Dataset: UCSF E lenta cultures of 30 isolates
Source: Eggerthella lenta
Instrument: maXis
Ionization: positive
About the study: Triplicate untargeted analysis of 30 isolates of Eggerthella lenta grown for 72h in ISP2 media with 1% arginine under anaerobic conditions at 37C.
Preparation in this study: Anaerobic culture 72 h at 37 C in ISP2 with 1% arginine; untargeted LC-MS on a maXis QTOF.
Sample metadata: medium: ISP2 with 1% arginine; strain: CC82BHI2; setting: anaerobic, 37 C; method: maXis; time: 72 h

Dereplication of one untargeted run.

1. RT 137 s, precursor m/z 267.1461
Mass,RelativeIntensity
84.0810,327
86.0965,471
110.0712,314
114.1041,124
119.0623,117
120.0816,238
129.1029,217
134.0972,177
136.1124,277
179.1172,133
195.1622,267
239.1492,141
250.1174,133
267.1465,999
Ion formula probably C12H19N4O3+.
Fragment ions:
267.1465: C12H19N4O3+ (precursor)
239.1492: C11H19N4O2+ (loss of CO)
179.1172: C10H15N2O+ (loss of C2H4N2O2)
136.1124: C9H14N+
134.0972: C9H12N+
129.1029: C6H13N2O+
120.0816: C8H10N+
110.0712: C5H8N3+
86.0965: C5H12N+
84.0810: C5H10N+

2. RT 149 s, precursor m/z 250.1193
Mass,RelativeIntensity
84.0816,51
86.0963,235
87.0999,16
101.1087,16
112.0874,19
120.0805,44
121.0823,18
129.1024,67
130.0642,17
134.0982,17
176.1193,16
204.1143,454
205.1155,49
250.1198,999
Ion formula probably C12H16N3O3+.
Fragment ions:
250.1198: C12H16N3O3+ (precursor)
204.1143: C11H14N3O+ (loss of CH2O2)
129.1024: C6H13N2O+
120.0805: C8H10N+
112.0874: C5H10N3+
86.0963: C5H12N+
84.0816: C5H10N+

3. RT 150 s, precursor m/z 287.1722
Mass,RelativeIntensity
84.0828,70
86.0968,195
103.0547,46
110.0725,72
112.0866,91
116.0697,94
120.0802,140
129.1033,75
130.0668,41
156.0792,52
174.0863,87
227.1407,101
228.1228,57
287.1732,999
C12H23N4O4+; most likely C12H22N4O4 as [M+H]+. No structure assigned. Class: Carboxylic acids and derivatives.
Fragment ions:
287.1732: C12H23N4O4+ (precursor)
228.1228: C11H18NO4+ (loss of CH5N3)
227.1407: C11H19N2O3+ (loss of CH4N2O)
129.1033: C6H13N2O+
120.0802: C8H10N+
112.0866: C5H10N3+
103.0547: C8H7+
86.0968: C5H12N+

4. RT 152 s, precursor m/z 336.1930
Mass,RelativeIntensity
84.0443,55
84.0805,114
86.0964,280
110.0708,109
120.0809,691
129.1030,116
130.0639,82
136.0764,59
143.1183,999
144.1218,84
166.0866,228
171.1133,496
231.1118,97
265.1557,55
C17H26N3O4+; most likely C17H25N3O4 as [M+H]+. No structure assigned.
Fragment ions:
265.1557: C14H21N2O3+ (loss of C3H5NO)
231.1118: C13H15N2O2+
171.1133: C8H15N2O2+
166.0866: C9H12NO2+
143.1183: C7H15N2O+
136.0764: C8H10NO+
129.1030: C6H13N2O+
120.0809: C8H10N+
110.0708: C5H8N3+
86.0964: C5H12N+
84.0805: C5H10N+
84.0443: C4H6NO+
Possible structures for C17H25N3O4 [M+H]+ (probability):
Gly-Leu-Phe, CC(C)CC(NC(=O)CN)C(=O)NC(Cc1ccccc1)C(=O)O, p=20%
Leu-Gly-Phe, CC(C)CC(N)C(=O)NCC(=O)NC(Cc1ccccc1)C(=O)O, p=5%
Val-Ala-Phe, CC(NC(=O)C(N)C(C)C)C(=O)NC(Cc1ccccc1)C(=O)O, p=4%
other, p=71%

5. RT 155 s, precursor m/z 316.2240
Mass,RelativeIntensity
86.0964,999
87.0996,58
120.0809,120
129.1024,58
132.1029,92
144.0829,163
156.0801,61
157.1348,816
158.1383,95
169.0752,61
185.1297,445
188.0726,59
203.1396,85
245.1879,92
C15H30N3O4+; most likely C15H29N3O4 as [M+H]+. No structure assigned.
Fragment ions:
245.1879: C12H25N2O3+ (loss of C3H5NO)
203.1396: C9H19N2O3+
185.1297: C9H17N2O2+
157.1348: C8H17N2O+
156.0801: C11H10N+
132.1029: C6H14NO2+
129.1024: C6H13N2O+
120.0809: C8H10N+
86.0964: C5H12N+

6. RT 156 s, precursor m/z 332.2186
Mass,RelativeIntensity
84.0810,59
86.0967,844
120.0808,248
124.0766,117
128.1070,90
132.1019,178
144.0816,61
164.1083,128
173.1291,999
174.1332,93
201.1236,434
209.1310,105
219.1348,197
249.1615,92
C15H30N3O5+; most likely C15H29N3O5 as [M+H]+. No structure assigned.
Fragment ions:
249.1615: C14H21N2O2+ (loss of CH9NO3)
219.1348: C9H19N2O4+
201.1236: C9H17N2O3+
173.1291: C8H17N2O2+
164.1083: C10H14NO+
144.0816: C10H10N+
132.1019: C6H14NO2+
128.1070: C7H14NO+
124.0766: C7H10NO+
120.0808: C8H10N+
86.0967: C5H12N+
84.0810: C5H10N+

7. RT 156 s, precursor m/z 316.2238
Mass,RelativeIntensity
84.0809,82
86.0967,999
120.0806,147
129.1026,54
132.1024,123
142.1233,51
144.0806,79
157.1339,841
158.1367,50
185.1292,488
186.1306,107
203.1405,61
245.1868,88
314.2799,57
C15H30N3O4+; most likely C15H29N3O4 as [M+H]+. No structure assigned.
Fragment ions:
245.1868: C12H25N2O3+ (loss of C3H5NO)
203.1405: C9H19N2O3+
185.1292: C9H17N2O2+
157.1339: C8H17N2O+
144.0806: C10H10N+
142.1233: C8H16NO+
132.1024: C6H14NO2+
129.1026: C6H13N2O+
120.0806: C8H10N+
86.0967: C5H12N+
84.0809: C5H10N+

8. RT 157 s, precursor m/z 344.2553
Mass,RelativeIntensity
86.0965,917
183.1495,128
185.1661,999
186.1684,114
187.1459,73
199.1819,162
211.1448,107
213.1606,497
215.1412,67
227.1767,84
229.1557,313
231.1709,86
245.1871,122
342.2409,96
C17H34N3O4+; most likely C17H33N3O4 as [M+H]+. No structure assigned.
Fragment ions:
245.1871: C12H25N2O3+ (loss of C5H9NO)
231.1709: C11H23N2O3+
229.1557: C11H21N2O3+
227.1767: C12H23N2O2+
213.1606: C11H21N2O2+
211.1448: C11H19N2O2+
199.1819: C11H23N2O+
185.1661: C10H21N2O+
183.1495: C10H19N2O+
86.0965: C5H12N+

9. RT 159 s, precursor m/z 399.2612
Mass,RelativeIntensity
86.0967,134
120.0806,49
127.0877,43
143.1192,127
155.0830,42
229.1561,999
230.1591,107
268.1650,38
C19H35N4O5+; most likely C19H34N4O5 as [M+H]+. No structure assigned. Class: Polypeptides.
Fragment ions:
229.1561: C11H21N2O3+
143.1192: C7H15N2O+
127.0877: C6H11N2O+
120.0806: C8H10N+
86.0967: C5H12N+

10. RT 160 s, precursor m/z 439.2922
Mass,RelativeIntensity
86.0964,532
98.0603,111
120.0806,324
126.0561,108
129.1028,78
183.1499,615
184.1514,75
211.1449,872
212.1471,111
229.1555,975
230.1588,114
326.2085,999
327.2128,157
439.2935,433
C22H39N4O5+; most likely C22H38N4O5 as [M+H]+. No structure assigned. Class: Polypeptides.
Fragment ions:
439.2935: C22H39N4O5+ (precursor)
326.2085: C16H28N3O4+
229.1555: C11H21N2O3+
211.1449: C11H19N2O2+
183.1499: C10H19N2O+
129.1028: C6H13N2O+
126.0561: C6H8NO2+
120.0806: C8H10N+
98.0603: C5H8NO+
86.0964: C5H12N+
Possible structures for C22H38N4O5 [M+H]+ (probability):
CC(C)CC(N)C(=O)N1CCCC1C(=O)N1CCCC1C(=O)NC(CC(C)C)C(=O)O, p=9%
CCC(C)C(N)C(=O)N1CCCC1C(=O)N1CCCC1C(=O)NC(CC(C)C)C(=O)O (in silico), p=7%
CCC(C)C(NC(=O)C1CCCN1C(=O)C1CCCN1C(=O)C(N)CC(C)C)C(=O)O (in silico), p=4%
CCC(C)C(N)C(=O)N1CCCC1C(=O)N1CCCC1C(=O)NC(C(=O)O)C(C)CC (in silico), p=4%
other, p=76%

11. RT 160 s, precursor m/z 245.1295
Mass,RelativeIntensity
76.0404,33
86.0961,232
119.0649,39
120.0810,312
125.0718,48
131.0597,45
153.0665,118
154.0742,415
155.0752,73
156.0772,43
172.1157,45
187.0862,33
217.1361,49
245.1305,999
Composition C14H17N2O2+; not identified further. Class: Carboxylic acids and derivatives.
Fragment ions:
245.1305: C14H17N2O2+ (precursor)
187.0862: C11H11N2O+ (loss of C3H6O)
154.0742: C7H10N2O2+•
153.0665: C7H9N2O2+ (loss of C7H8)
131.0597: C8H7N2+
125.0718: C6H9N2O+
120.0810: C8H10N+
86.0961: C5H12N+
76.0404: C2H6NO2+
Possible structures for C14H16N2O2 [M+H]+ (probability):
cyclo(L-Phe-D-Pro), O=C1NC(Cc2ccccc2)C(=O)N2CCCC12, p=24%
other, p=76%

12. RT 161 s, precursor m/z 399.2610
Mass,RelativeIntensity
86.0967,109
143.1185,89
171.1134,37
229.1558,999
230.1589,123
C19H35N4O5+; most likely C19H34N4O5 as [M+H]+. No structure assigned. Class: Polypeptides.
Fragment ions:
229.1558: C11H21N2O3+
143.1185: C7H15N2O+
86.0967: C5H12N+

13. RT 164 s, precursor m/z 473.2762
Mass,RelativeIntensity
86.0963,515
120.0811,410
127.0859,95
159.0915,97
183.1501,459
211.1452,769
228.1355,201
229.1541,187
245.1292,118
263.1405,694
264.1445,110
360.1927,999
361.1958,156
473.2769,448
C25H37N4O5+; most likely C25H36N4O5 as [M+H]+. No structure assigned. Class: Polypeptides.
Fragment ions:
473.2769: C25H37N4O5+ (precursor)
360.1927: C19H26N3O4+
263.1405: C14H19N2O3+
245.1292: C14H17N2O2+
229.1541: C11H21N2O3+
228.1355: C10H18N3O3+
211.1452: C11H19N2O2+
183.1501: C10H19N2O+
159.0915: C10H11N2+
127.0859: C6H11N2O+
120.0811: C8H10N+
86.0963: C5H12N+
Possible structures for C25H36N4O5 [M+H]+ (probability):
CCC(C)C(N)C(=O)N1CCCC1C(=O)N1CCCC1C(=O)NC(Cc1ccccc1)C(=O)O (in silico), p=10%
CC(C)CC(N)C(=O)N1CCCC1C(=O)N1CCCC1C(=O)NC(Cc1ccccc1)C(=O)O (in silico), p=8%
other, p=82%

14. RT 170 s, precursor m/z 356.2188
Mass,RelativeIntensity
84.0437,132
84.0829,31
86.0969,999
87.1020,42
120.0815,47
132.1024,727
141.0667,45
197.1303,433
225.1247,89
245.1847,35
Composition C17H30N3O5+; not identified further.
Fragment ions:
225.1247: C11H17N2O3+
141.0667: C6H9N2O2+
132.1024: C6H14NO2+
120.0815: C8H10N+
86.0969: C5H12N+
84.0437: C4H6NO+

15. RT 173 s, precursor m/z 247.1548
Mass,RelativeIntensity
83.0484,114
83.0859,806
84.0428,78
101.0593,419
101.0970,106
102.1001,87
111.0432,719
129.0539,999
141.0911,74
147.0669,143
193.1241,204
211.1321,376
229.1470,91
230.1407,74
Composition C12H23O5+; not identified further. This ion alone may not settle the call.
Fragment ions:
211.1321: C12H19O3+ (loss of 2 H2O)
141.0911: C8H13O2+
129.0539: C6H9O3+
101.0970: C6H13O+
101.0593: C5H9O2+
83.0859: C6H11+
83.0484: C5H7O+

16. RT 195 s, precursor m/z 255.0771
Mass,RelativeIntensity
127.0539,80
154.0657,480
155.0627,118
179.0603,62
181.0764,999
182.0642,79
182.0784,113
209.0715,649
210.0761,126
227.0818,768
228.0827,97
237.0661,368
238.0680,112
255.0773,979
Composition C14H11N2O3+; not identified further.
Fragment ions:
255.0773: C14H11N2O3+ (precursor)
237.0661: C14H9N2O2+ (loss of H2O)
227.0818: C13H11N2O2+ (loss of CO)
209.0715: C13H9N2O+ (loss of CH2O2)
181.0764: C12H9N2+ (loss of C2H2O3)
179.0603: C12H7N2+ (loss of C2H4O3)
154.0657: C11H8N+
127.0539: C10H7+

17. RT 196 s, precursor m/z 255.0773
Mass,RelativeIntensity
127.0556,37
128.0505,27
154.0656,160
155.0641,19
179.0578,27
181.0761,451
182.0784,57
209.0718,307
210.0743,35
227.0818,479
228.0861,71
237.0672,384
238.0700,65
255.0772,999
Composition C14H11N2O3+; not identified further.
Fragment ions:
255.0772: C14H11N2O3+ (precursor)
237.0672: C14H9N2O2+ (loss of H2O)
227.0818: C13H11N2O2+ (loss of CO)
209.0718: C13H9N2O+ (loss of CH2O2)
181.0761: C12H9N2+ (loss of C2H2O3)
154.0656: C11H8N+
128.0505: C9H6N+

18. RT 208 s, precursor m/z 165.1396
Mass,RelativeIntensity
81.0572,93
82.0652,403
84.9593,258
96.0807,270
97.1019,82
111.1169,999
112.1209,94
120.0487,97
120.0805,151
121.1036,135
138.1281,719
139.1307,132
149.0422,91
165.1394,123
C10H17N2+; most likely C10H16N2 as [M+H]+. No structure assigned.
Fragment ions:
165.1394: C10H17N2+ (precursor)
138.1281: C9H16N+ (loss of HCN)
120.0805: C8H10N+ (loss of C2H7N)
111.1169: C8H15+ (loss of C2H2N2)
97.1019: C7H13+ (loss of C3H4N2)
96.0807: C6H10N+ (loss of C4H7N)
82.0652: C5H8N+ (loss of C5H9N)
Possible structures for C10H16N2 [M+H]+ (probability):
2,5-diisocyano-2,5-dimethylhexane, [C-]#[N+]C(C)(C)CCC(C)(C)[N+]#[C-], p=30%
1,8-diisocyanooctane, [C-]#[N+]CCCCCCCC[N+]#[C-], p=15%
2,2,5,5-tetramethylhexanedinitrile, CC(C)(C#N)CCC(C)(C)C#N, p=11%
2,5-diisocyano-2,4-dimethylhexane, [C-]#[N+]C(C)C(C)CC(C)(C)[N+]#[C-], p=5%
other, p=39%

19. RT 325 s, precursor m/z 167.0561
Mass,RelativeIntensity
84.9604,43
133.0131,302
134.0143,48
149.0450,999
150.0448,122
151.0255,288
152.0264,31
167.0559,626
Composition C6H15OS2+; not identified further. This ion alone may not settle the call.
Fragment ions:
167.0559: C6H15OS2+ (precursor)
151.0255: C5H11OS2+ (loss of CH4)
149.0450: C6H13S2+ (loss of H2O)

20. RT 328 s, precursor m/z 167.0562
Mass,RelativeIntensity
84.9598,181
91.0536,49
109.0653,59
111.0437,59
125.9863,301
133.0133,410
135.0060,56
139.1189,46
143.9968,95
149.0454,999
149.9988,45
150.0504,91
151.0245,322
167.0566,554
Composition C6H15OS2+; not identified further. This ion alone may not settle the call.
Fragment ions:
167.0566: C6H15OS2+ (precursor)
151.0245: C5H11OS2+ (loss of CH4)
149.0454: C6H13S2+ (loss of H2O)
133.0133: C5H9S2+ (loss of CH6O)

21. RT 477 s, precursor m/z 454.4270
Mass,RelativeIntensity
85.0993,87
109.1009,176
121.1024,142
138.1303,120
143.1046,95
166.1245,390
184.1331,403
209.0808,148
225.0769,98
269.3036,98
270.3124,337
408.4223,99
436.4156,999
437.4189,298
Composition C28H56NO3+; not identified further.
Fragment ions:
436.4156: C28H54NO2+ (loss of H2O)
408.4223: C27H54NO+ (loss of CH2O2)
184.1331: C10H18NO2+
121.1024: C9H13+
109.1009: C8H13+

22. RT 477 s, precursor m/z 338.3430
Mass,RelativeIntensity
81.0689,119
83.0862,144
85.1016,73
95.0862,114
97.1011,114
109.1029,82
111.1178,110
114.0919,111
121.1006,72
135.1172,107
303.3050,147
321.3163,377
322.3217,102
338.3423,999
C22H44NO+; most likely C22H43NO as [M+H]+. No structure assigned. Class: Fatty Acyls.
Fragment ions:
338.3423: C22H44NO+ (precursor)
321.3163: C22H41O+ (loss of NH3)
303.3050: C22H39+ (loss of H2O + NH3)
135.1172: C10H15+
121.1006: C9H13+
114.0919: C6H12NO+
111.1178: C8H15+
97.1011: C7H13+
95.0862: C7H11+
85.1016: C6H13+
83.0862: C6H11+

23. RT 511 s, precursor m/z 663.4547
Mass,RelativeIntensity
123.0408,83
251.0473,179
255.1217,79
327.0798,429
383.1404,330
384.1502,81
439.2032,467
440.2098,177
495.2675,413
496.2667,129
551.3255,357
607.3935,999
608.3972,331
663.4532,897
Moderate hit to Tris(2,4-di-tert-butylphenyl)phosphate, CC(C)(C)c1ccc(OP(=O)(Oc2ccc(C(C)(C)C)cc2C(C)(C)C)Oc2ccc(C(C)(C)C)cc2C(C)(C)C)c(C(C)(C)C)c1; C42H63O4P as [M+H]+. The formula is firmer than the structure. Belongs to Organic phosphoric acids and derivatives.
Fragment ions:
663.4532: C42H64O4P+ (precursor)
607.3935: C38H56O4P+ (loss of C4H8)
495.2675: C30H40O4P+
440.2098: C26H33O4P+•
439.2032: C26H32O4P+
383.1404: C22H24O4P+

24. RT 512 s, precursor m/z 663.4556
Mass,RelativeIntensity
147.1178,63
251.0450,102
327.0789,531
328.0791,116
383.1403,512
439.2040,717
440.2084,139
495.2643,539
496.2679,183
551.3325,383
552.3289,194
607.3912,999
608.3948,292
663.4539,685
Level 3: C42H63O4P | [M+H]+ | Tris(2,4-di-tert-butylphenyl)phosphate or isomer | C(C)(C)(C)c1ccc(OP(=O)(Oc2ccc(C(C)(C)C)cc2C(C)(C)C)Oc2ccc(C(C)(C)C)cc2C(C)(C)C)c(C(C)(C)C)c1. Belongs to Organic phosphoric acids and derivatives.
Fragment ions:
663.4539: C42H64O4P+ (precursor)
607.3912: C38H56O4P+ (loss of C4H8)
551.3325: C34H48O4P+
495.2643: C30H40O4P+
439.2040: C26H32O4P+
383.1403: C22H24O4P+
327.0789: C18H16O4P+

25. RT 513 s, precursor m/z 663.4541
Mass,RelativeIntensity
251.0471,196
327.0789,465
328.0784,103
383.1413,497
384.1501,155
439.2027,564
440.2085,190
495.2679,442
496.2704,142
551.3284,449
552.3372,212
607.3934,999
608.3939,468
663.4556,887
Level 3: C42H63O4P | [M+H]+ | Tris(2,4-di-tert-butylphenyl)phosphate or isomer | CC(C)(C)c1ccc(OP(=O)(Oc2ccc(C(C)(C)C)cc2C(C)(C)C)Oc2ccc(C(C)(C)C)cc2C(C)(C)C)c(C(C)(C)C)c1. Belongs to Organic acids and derivatives > Organic phosphoric acids and derivatives.
Fragment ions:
663.4556: C42H64O4P+ (precursor)
607.3934: C38H56O4P+ (loss of C4H8)
552.3372: C34H49O4P+•
551.3284: C34H48O4P+
495.2679: C30H40O4P+
439.2027: C26H32O4P+
384.1501: C22H25O4P+•
383.1413: C22H24O4P+
327.0789: C18H16O4P+
